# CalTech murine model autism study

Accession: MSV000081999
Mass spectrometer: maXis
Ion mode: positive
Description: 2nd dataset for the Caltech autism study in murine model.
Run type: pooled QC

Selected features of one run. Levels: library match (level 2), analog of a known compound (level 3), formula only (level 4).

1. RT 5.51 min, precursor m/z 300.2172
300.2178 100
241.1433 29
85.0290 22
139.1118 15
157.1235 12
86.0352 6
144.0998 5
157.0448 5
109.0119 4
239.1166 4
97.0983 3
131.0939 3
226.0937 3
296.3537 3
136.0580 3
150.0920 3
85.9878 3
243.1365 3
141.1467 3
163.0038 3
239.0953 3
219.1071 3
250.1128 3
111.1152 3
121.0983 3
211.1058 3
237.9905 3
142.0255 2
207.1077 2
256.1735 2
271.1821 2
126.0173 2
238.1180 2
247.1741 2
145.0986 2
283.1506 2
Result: Ion formula C16H30NO4+; adduct and structure open. Likely class: Fatty Acyls. (p = 0.95).
Peak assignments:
  85.0290 C4H5O2+
  85.9878 C2NO3+
  139.1118 C9H15O+
  150.0920 C9H12NO+
  157.1235 C9H17O2+
  241.1433 C13H21O4+ (C3H9N lost)
  300.2178 precursor

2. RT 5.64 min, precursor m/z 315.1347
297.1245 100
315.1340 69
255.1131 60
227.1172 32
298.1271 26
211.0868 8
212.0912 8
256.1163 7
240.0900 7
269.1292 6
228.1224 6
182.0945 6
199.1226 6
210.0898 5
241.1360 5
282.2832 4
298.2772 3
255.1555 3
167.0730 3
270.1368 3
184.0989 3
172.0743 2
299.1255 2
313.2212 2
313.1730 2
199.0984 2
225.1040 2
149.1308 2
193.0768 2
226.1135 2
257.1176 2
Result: Likely formula C17H18N2O4 ([M+H]+, ion C17H19N2O4+). (p = 0.92).
Peak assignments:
  199.1226 C13H15N2+
  211.0868 C13H11N2O+
  212.0912 C10H14NO4+
  227.1172 C14H15N2O+ (C3H4O3 lost)
  255.1131 C15H15N2O2+ (C2H4O2 lost)
  269.1292 C16H17N2O2+ (CH2O2 lost)
  297.1245 C17H17N2O3+ (H2O lost)
  315.1340 precursor

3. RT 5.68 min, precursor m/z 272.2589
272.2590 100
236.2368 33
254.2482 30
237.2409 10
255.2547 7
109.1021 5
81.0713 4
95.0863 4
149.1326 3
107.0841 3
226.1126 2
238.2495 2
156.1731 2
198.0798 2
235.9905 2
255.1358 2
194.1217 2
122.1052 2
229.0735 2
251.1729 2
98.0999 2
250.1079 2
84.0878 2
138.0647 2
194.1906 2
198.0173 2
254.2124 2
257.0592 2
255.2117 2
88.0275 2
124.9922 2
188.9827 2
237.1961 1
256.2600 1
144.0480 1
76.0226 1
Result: Ion formula C16H34NO2+; adduct and structure open. (p = 0.99).
Peak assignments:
  95.0863 C7H11+
  109.1021 C8H13+
  149.1326 C11H17+
  194.1906 C13H24N+ (C3H10O2 lost)
  236.2368 C16H30N+ (2 H2O lost)
  254.2482 C16H32NO+ (H2O lost)
  272.2590 precursor

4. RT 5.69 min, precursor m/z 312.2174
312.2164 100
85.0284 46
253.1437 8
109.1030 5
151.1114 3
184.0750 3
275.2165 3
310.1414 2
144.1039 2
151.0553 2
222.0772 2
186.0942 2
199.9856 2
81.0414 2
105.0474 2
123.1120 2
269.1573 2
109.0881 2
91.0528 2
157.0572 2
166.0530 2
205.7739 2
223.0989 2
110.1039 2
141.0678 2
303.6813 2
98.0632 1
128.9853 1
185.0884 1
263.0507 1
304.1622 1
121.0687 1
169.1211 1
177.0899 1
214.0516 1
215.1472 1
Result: Ion formula C17H30NO4+; adduct and structure open. Likely class: Fatty Acyls. (p = 0.99).
Peak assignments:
  85.0284 C4H5O2+
  151.0553 C12H7+
  151.1114 C10H15O+
  253.1437 C14H21O4+ (C3H9N lost)
  312.2164 precursor

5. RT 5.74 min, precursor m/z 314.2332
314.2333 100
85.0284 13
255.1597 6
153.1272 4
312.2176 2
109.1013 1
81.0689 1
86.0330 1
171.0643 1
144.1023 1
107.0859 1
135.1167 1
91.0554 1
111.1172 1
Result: Level 3: CAR 10:1 | C17H31NO4 | [M+H]+.
Peak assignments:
  85.0284 C4H5O2+
  107.0859 C8H11+
  109.1013 C8H13+
  135.1167 C10H15+
  144.1023 C7H14NO2+
  153.1272 C10H17O+
  255.1597 C14H23O4+ (C3H9N lost)
  314.2333 precursor

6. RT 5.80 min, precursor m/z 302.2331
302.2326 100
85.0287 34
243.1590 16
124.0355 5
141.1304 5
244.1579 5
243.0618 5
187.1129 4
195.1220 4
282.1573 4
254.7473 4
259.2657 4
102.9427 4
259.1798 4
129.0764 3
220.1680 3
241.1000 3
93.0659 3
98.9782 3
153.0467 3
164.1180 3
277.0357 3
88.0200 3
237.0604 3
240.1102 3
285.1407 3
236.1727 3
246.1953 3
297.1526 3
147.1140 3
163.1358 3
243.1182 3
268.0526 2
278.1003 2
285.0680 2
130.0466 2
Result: Ion formula C16H32NO4+; adduct and structure open. Likely class: Fatty Acyls. (p = 0.97).
Peak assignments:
  85.0287 C4H5O2+
  243.1590 C13H23O4+ (C3H9N lost)
  302.2326 precursor

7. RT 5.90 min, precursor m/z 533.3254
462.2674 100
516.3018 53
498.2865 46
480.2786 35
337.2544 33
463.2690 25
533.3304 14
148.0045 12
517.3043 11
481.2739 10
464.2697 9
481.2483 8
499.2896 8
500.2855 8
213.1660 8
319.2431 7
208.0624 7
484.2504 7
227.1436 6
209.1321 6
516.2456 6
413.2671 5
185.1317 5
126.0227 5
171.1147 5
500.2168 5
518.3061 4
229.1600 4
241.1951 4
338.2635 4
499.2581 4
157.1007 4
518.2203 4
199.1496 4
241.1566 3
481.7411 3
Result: Tentative: Taurocholic acid (C26H45NO7S, [M+NH4]+), CC(CCC(=O)NCCS(=O)(=O)O)C1CCC2C3C(O)CC4CC(O)CCC4(C)C3CC(O)C12C, or a close isomer. Class: Lipids and lipid-like molecules / Steroids and steroid derivatives.
Peak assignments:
  126.0227 C2H8NO3S+
  227.1436 C16H19O+
  337.2544 C24H33O+
  462.2674 C26H40NO4S+ (H9NO3 lost)
  480.2786 C26H42NO5S+ (2 H2O + NH3 lost)
  516.3018 C26H46NO7S+ (NH3 lost)
  533.3304 precursor

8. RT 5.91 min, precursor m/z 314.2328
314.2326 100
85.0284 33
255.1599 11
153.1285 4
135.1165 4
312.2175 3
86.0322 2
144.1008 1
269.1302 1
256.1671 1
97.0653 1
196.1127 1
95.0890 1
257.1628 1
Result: CAR 10:1, C17H31NO4, [M+H]+; acylcarnitine by its class-specific fragments. The chain is known only by its carbons and double bonds.
Peak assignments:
  85.0284 C4H5O2+
  135.1165 C10H15+
  153.1285 C10H17O+
  255.1599 C14H23O4+ (C3H9N lost)
  314.2326 precursor

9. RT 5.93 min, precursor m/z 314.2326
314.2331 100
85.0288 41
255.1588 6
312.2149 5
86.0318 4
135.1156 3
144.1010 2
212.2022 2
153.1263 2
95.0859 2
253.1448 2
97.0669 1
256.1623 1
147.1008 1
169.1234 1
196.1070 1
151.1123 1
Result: Level 3: CAR 10:1 | C17H31NO4 | [M+H]+.
Peak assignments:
  85.0288 C4H5O2+
  95.0859 C7H11+
  255.1588 C14H23O4+ (C3H9N lost)
  314.2331 precursor

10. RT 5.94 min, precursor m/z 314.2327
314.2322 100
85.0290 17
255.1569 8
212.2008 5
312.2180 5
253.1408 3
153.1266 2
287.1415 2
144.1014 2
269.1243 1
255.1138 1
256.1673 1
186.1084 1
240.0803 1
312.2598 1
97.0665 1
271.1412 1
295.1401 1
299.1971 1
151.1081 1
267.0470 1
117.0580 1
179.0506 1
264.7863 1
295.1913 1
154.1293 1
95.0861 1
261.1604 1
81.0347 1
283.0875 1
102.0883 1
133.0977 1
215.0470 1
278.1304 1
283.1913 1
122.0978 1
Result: Ion formula C17H32NO4+; adduct and structure open. Likely class: Fatty Acyls. (p = 0.98).
Peak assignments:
  85.0290 C4H5O2+
  144.1014 C7H14NO2+
  153.1266 C10H17O+
  212.2008 C13H26NO+
  314.2322 precursor

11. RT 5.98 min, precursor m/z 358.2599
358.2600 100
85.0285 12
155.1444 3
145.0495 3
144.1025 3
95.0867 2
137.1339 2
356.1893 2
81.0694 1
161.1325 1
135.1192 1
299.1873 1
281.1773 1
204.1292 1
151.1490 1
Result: acylcarnitine; CAR 12:1;O; C19H35NO5; [M+H]+.
Peak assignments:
  81.0694 C6H9+
  85.0285 C4H5O2+
  144.1025 C7H14NO2+
  145.0495 C6H9O4+
  151.1490 C11H19+
  161.1325 C12H17+
  358.2600 precursor

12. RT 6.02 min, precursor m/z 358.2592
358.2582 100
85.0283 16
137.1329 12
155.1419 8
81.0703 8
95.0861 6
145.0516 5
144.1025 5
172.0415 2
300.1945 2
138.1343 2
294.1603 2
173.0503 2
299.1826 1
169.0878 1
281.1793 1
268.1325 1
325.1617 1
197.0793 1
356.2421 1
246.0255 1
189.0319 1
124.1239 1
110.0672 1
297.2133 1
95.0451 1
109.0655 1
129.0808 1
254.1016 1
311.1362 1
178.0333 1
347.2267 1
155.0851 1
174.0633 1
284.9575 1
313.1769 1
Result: Level 3: CAR 12:1;O | C19H35NO5 | [M+H]+. The places of the oxygens and of any double bond are not determined.
Peak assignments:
  81.0703 C6H9+
  85.0283 C4H5O2+
  95.0861 C7H11+
  109.0655 C7H9O+
  137.1329 C10H17+
  144.1025 C7H14NO2+
  145.0516 C9H7NO+•
  155.0851 C12H11+
  358.2582 precursor

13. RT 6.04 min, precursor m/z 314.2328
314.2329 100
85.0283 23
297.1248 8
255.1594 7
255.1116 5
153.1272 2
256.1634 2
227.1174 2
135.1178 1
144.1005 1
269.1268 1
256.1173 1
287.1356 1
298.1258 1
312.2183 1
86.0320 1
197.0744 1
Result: Ion formula C17H32NO4+; adduct and structure open. Likely class: Fatty Acyls. (p = 0.99).
Peak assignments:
  85.0283 C4H5O2+
  135.1178 C10H15+
  153.1272 C10H17O+
  255.1594 C14H23O4+ (C3H9N lost)
  314.2329 precursor

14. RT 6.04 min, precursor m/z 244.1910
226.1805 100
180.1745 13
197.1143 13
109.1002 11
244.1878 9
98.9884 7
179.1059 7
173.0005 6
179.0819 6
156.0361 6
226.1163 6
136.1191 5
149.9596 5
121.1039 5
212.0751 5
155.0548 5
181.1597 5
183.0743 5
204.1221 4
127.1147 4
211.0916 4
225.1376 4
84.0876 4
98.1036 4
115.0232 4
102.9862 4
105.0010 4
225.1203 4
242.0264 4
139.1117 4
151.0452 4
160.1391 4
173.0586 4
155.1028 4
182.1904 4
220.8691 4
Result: Ion formula C13H26NO3+; adduct and structure open. (p = 0.99).
Peak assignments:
  180.1745 C12H22N+ (CH2O2 + H2O lost)
  181.1597 C12H21O+ (CH5NO2 lost)
  226.1805 C13H24NO2+ (H2O lost)
Structure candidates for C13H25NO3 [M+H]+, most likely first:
  N-Undecanoylglycine, CCCCCCCCCCC(=O)NCC(=O)O: 0.14
  something else: 0.86

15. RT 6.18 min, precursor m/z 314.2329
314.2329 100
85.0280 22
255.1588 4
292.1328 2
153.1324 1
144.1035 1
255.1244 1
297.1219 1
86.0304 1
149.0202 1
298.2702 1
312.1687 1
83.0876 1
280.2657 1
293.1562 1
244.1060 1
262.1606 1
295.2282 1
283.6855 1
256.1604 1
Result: [M+H]+ of CAR 10:1, C17H31NO4 (rule-based lipid annotation).
Peak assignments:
  85.0280 C4H5O2+
  255.1588 C14H23O4+ (C3H9N lost)
  314.2329 precursor

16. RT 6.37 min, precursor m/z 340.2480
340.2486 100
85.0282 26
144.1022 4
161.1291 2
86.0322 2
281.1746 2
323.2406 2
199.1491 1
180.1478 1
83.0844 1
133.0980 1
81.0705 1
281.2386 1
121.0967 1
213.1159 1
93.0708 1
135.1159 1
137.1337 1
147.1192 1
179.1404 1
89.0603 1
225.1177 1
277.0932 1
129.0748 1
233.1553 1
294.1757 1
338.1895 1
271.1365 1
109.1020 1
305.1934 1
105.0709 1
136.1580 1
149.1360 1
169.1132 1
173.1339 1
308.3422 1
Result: Fragments are those of a acylcarnitine. Mass fits CAR 12:2, C19H33NO4, as [M+H]+. Double-bond position and branching are not determined.
Peak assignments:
  81.0705 C6H9+
  85.0282 C4H5O2+
  144.1022 C7H14NO2+
  281.1746 C16H25O4+ (C3H9N lost)
  340.2486 precursor

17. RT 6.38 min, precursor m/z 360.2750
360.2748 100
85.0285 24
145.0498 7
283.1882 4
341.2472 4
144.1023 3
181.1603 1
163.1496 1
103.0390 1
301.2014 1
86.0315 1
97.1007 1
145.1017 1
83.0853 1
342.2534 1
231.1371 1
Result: CAR 12:0;O, C19H37NO5, [M+H]+; acylcarnitine by its class-specific fragments. Only the carbons, unsaturation and extra oxygens of the chain are known.
Peak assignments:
  85.0285 C4H5O2+
  103.0390 C4H7O3+
  144.1023 C7H14NO2+
  145.0498 C6H9O4+
  301.2014 C16H29O5+ (C3H9N lost)
  360.2748 precursor

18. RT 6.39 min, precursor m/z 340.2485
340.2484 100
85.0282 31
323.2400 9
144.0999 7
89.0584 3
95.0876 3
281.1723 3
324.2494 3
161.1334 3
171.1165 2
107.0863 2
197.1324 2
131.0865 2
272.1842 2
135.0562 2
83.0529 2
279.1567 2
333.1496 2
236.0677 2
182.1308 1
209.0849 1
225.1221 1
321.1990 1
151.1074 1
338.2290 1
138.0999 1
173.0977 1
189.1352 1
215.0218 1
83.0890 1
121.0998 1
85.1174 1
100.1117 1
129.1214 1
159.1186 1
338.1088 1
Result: Ion formula C19H34NO4+; adduct and structure open. Likely class: Fatty Acyls. (p = 0.95).
Peak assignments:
  85.0282 C4H5O2+
  107.0863 C8H11+
  131.0865 C10H11+
  161.1334 C12H17+
  171.1165 C13H15+
  340.2484 precursor
